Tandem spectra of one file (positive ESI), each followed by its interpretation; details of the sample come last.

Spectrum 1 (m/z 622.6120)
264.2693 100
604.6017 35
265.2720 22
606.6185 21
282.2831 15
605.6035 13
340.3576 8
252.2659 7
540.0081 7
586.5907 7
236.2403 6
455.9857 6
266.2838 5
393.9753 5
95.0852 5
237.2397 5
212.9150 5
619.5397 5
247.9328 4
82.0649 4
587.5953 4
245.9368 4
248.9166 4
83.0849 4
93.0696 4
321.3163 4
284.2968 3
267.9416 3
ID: Likely formula C40H79NO3 ([M+H]+, ion C40H80NO3+). Class: Sphingolipids. Confidence 0.95. Retention 9.5 min.
Peak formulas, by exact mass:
  m/z 95.0852 C7H11+
  m/z 264.2693 C18H34N+
  m/z 266.2838 C18H36N+
  m/z 340.3576 C22H46NO+
  m/z 586.5907 C40H76NO+
  m/z 604.6017 C40H78NO2+

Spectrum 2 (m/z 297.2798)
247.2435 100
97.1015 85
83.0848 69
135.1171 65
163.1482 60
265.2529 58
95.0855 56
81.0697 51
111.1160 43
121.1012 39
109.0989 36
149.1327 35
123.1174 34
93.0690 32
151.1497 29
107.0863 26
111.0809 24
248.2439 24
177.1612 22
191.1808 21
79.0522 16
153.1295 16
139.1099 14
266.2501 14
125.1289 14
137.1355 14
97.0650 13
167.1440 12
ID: The ion is C19H37O2+. Class: Fatty Acyls. Confidence 1.00. Retention 9.9 min.
Peak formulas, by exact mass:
  m/z 81.0697 C6H9+
  m/z 83.0848 C6H11+
  m/z 95.0855 C7H11+
  m/z 97.0650 C6H9O+
  m/z 97.1015 C7H13+
  m/z 107.0863 C8H11+
  m/z 111.0809 C7H11O+
  m/z 121.1012 C9H13+
  m/z 123.1174 C9H15+
  m/z 135.1171 C10H15+
  m/z 149.1327 C11H17+
  m/z 163.1482 C12H19+
  m/z 167.1440 C11H19O+
  m/z 247.2435 C18H31+
  m/z 265.2529 C18H33O+

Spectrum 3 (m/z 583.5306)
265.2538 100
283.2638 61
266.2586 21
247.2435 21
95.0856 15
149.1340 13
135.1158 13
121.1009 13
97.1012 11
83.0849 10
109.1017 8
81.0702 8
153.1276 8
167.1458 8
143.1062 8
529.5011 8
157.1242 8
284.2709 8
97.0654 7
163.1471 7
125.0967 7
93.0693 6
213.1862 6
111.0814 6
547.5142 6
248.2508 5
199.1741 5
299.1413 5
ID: The ion is C36H71O5+. Class: Fatty Acyls. Confidence 0.99. Retention 9.5 min.
Peak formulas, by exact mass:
  m/z 81.0702 C6H9+
  m/z 83.0849 C6H11+
  m/z 93.0693 C7H9+
  m/z 95.0856 C7H11+
  m/z 97.0654 C6H9O+
  m/z 97.1012 C7H13+
  m/z 109.1017 C8H13+
  m/z 111.0814 C7H11O+
  m/z 121.1009 C9H13+
  m/z 125.0967 C8H13O+
  m/z 143.1062 C8H15O2+
  m/z 153.1276 C10H17O+
  m/z 213.1862 C13H25O2+
  m/z 247.2435 C18H31+
  m/z 265.2538 C18H33O+
  m/z 283.2638 C18H35O2+
  m/z 529.5011 C36H65O2+

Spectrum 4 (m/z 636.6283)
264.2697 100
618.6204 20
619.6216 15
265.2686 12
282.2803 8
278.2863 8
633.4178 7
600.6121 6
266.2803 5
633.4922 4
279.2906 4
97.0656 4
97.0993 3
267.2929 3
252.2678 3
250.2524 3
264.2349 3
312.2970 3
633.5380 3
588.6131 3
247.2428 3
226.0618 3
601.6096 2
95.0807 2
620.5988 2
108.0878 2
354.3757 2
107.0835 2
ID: Head-group and chain ions give ceramide: Cer 18:1;O2/23:0, C41H81NO3, [M+H]+. Retention 9.3 min.
Peak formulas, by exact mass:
  m/z 264.2697 C18H34N+
  m/z 282.2803 C18H36NO+
  m/z 600.6121 C41H78NO+
  m/z 618.6204 C41H80NO2+

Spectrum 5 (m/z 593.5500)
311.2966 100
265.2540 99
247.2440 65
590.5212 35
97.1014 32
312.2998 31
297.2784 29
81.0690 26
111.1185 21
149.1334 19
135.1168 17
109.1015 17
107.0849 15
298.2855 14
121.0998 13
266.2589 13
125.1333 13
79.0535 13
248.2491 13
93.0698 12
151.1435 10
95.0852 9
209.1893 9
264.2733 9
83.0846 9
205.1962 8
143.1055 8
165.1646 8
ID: The ion is C38H73O4+. Class: Fatty Acyls. Confidence 0.99. Retention 10.0 min.
Peak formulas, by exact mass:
  m/z 79.0535 C6H7+
  m/z 93.0698 C7H9+
  m/z 95.0852 C7H11+
  m/z 97.1014 C7H13+
  m/z 107.0849 C8H11+
  m/z 109.1015 C8H13+
  m/z 125.1333 C9H17+
  m/z 135.1168 C10H15+
  m/z 149.1334 C11H17+
  m/z 165.1646 C12H21+
  m/z 205.1962 C15H25+
  m/z 209.1893 C14H25O+
  m/z 265.2540 C18H33O+
  m/z 297.2784 C19H37O2+
  m/z 311.2966 C20H39O2+

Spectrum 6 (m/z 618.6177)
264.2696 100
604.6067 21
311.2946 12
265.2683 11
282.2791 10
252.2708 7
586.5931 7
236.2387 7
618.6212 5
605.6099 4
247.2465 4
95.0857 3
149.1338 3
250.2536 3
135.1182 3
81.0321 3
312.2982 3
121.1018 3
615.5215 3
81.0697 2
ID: Best ion formula, uncertain: C41H80NO2+. Confidence 0.83. Retention 9.6 min.
Peak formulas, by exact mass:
  m/z 236.2387 C16H30N+
  m/z 264.2696 C18H34N+
  m/z 282.2791 C18H36NO+
  m/z 311.2946 C20H39O2+
  m/z 586.5931 C40H76NO+
  m/z 604.6067 C40H78NO2+
  m/z 618.6212 C41H80NO2+ precursor

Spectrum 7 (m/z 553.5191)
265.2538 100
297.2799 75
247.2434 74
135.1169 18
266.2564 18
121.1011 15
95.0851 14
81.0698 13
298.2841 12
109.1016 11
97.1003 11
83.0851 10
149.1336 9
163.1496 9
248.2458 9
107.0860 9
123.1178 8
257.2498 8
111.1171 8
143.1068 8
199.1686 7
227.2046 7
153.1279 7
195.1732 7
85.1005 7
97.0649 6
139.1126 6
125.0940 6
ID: The ion is C35H69O4+. Class: Fatty Acyls. Confidence 0.95. Retention 9.8 min.
Peak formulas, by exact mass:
  m/z 81.0698 C6H9+
  m/z 83.0851 C6H11+
  m/z 85.1005 C6H13+
  m/z 95.0851 C7H11+
  m/z 97.0649 C6H9O+
  m/z 107.0860 C8H11+
  m/z 109.1016 C8H13+
  m/z 111.1171 C8H15+
  m/z 121.1011 C9H13+
  m/z 123.1178 C9H15+
  m/z 135.1169 C10H15+
  m/z 139.1126 C9H15O+
  m/z 143.1068 C8H15O2+
  m/z 149.1336 C11H17+
  m/z 153.1279 C10H17O+
  m/z 199.1686 C12H23O2+
  m/z 247.2434 C18H31+
  m/z 265.2538 C18H33O+
  m/z 297.2799 C19H37O2+

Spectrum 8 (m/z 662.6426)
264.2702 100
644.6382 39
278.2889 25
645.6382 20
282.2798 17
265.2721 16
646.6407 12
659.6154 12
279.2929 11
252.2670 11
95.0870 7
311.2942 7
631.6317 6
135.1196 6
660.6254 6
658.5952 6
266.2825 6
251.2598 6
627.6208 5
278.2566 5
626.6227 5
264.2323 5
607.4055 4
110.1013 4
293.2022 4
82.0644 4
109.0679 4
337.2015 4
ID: Lipid: Cer 18:1;O2/25:1 (C43H83NO3, [M+H]+). Retention 9.7 min.
Peak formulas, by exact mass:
  m/z 82.0644 C5H8N+
  m/z 264.2323 C17H30NO+
  m/z 264.2702 C18H34N+
  m/z 282.2798 C18H36NO+
  m/z 311.2942 C20H39O2+
  m/z 626.6227 C43H80NO+
  m/z 644.6382 C43H82NO2+

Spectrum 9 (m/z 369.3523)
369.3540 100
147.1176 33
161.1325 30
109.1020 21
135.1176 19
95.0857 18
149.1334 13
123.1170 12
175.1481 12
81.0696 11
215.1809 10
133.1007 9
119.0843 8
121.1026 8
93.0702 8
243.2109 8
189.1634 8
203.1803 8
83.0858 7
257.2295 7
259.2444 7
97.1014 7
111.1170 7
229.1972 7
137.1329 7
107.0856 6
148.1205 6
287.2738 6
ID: The ion is C27H45+. Confidence 1.00. Retention 9.5 min.
Peak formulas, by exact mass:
  m/z 81.0696 C6H9+
  m/z 83.0858 C6H11+
  m/z 93.0702 C7H9+
  m/z 95.0857 C7H11+
  m/z 97.1014 C7H13+
  m/z 107.0856 C8H11+
  m/z 109.1020 C8H13+
  m/z 111.1170 C8H15+
  m/z 123.1170 C9H15+
  m/z 133.1007 C10H13+
  m/z 135.1176 C10H15+
  m/z 137.1329 C10H17+
  m/z 147.1176 C11H15+
  m/z 149.1334 C11H17+
  m/z 161.1325 C12H17+
  m/z 175.1481 C13H19+
  m/z 189.1634 C14H21+
  m/z 203.1803 C15H23+
  m/z 215.1809 C16H23+
  m/z 243.2109 C18H27+
  m/z 287.2738 C21H35+
  m/z 369.3540 C27H45+ precursor

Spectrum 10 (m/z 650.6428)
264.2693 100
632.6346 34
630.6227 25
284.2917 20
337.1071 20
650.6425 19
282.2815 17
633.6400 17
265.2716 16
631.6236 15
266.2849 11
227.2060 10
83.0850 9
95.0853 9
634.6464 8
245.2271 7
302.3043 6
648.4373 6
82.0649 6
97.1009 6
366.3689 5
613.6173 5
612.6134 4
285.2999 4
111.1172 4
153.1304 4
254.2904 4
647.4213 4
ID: ceramide; Cer 18:1;O2/24:0; C42H83NO3; [M+H]+. Double-bond positions are not determined. Retention 9.4 min.
Peak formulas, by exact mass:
  m/z 82.0649 C5H8N+
  m/z 83.0850 C6H11+
  m/z 95.0853 C7H11+
  m/z 97.1009 C7H13+
  m/z 111.1172 C8H15+
  m/z 245.2271 C18H29+
  m/z 264.2693 C18H34N+
  m/z 266.2849 C18H36N+
  m/z 632.6346 C42H82NO2+
  m/z 650.6425 C42H84NO3+ precursor

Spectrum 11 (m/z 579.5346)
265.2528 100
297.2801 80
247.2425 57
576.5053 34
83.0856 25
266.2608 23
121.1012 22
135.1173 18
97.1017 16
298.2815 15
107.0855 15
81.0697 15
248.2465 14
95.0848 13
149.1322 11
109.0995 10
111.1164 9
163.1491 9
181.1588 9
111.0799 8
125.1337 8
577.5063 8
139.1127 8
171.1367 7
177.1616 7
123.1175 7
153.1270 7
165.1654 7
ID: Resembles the [M+H]+ spectrum of DG 36:2 (m/z 621.5453); the precursor differs by -C2H2O. 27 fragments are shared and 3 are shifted. Ion C37H71O4+, neutral C37H70O4. The formula is firmer than the structure. Retention 9.8 min.
Peak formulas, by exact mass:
  m/z 81.0697 C6H9+
  m/z 83.0856 C6H11+
  m/z 95.0848 C7H11+
  m/z 97.1017 C7H13+
  m/z 111.1164 C8H15+
  m/z 121.1012 C9H13+
  m/z 123.1175 C9H15+
  m/z 125.1337 C9H17+
  m/z 135.1173 C10H15+
  m/z 139.1127 C9H15O+
  m/z 149.1322 C11H17+
  m/z 153.1270 C10H17O+
  m/z 163.1491 C12H19+
  m/z 181.1588 C12H21O+
  m/z 247.2425 C18H31+
  m/z 265.2528 C18H33O+
  m/z 297.2801 C19H37O2+

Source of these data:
Organism or sample type: Homo sapiens
Instrument: maXis
Clinical group: rotavirus vaccine responder
Treatment: antibiotic use: <1 week
Cesarean delivery: No
Material: stool
Extract: 90% ethanol
Data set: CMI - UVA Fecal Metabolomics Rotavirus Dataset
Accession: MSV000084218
